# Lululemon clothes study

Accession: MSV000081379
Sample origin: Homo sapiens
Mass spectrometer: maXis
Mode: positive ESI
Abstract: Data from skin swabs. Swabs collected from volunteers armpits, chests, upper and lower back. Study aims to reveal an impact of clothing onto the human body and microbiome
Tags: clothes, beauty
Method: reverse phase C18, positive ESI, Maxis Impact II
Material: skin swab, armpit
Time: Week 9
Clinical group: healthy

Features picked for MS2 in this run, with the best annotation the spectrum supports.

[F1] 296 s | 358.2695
strong (>30%): 159.077 [C6H11N2O3+] 254.247 [C16H32NO+] 341.243 [C18H33N2O4+ (loss of NH3)]
medium (5-30%): 113.072 [C5H9N2O+] 183.174 [C12H23O+] 255.249 297.249 342.245 358.268 [C18H36N3O4+ (precursor)]
weak (<5%): 95.085 130.100 141.066 193.159 200.203 323.233 343.242
Result: Ion C18H36N3O4+, likely [M+H]+ of C18H35N3O4; structure open. (p = 0.90).
Chance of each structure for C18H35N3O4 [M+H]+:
10% Citrulline-C12:0, CCCCCCCCCCCC(=O)NC(CCCNC(N)=O)C(=O)O (in silico)
90% none of these

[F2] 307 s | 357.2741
strong (>30%): 112.075 [C6H10NO+] 175.108 [C7H15N2O3+] 339.265 [C19H35N2O3+ (loss of H2O)] 357.276 [C19H37N2O4+ (precursor)]
medium (5-30%): 91.056 [C7H7+] 98.063 99.048 113.066 113.080 115.084 116.067 129.101 [C6H13N2O+] 147.101 [C7H15O3+] 158.078 176.109 176.144 [C12H18N+] 186.163 189.111 [C9H17O4+] 201.093 205.121 [C8H17N2O4+] 215.193 297.253 [C17H33N2O2+ (loss of C2H4O2)] 305.133 321.209 324.250 336.123 339.659 355.207
Result: The ion is C19H37N2O4+. (p = 0.94).
Chance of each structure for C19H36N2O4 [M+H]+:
20% 2-(dodecanoylamino)-5-(ethylamino)-5-oxopentanoic acid, CCCCCCCCCCCC(=O)NC(CCC(=O)NCC)C(=O)O
80% none of these

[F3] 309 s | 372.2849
strong (>30%): 113.071 [C5H9N2O+] 227.130 [C12H19O4+] 355.260 [C19H35N2O4+ (loss of NH3)]
medium (5-30%): 95.089 97.070 111.040 119.077 126.093 [C7H12NO+] 139.112 [C9H15O+] 142.087 [C7H12NO2+] 159.039 [C5H7N2O4+] 159.075 [C6H11N2O3+] 167.105 175.144 [C8H19N2O2+] 185.094 [C8H13N2O3+] 189.114 191.177 [C9H23N2O2+] 231.048 235.206 [C16H27O+] 249.065 272.185 [C14H26NO4+] 299.207 307.189 337.270 356.259 [C18H34N3O4+ (loss of CH4)] 356.312 357.231 370.304
Result: Best ion formula, uncertain: C19H38N3O4+. (p = 0.78)
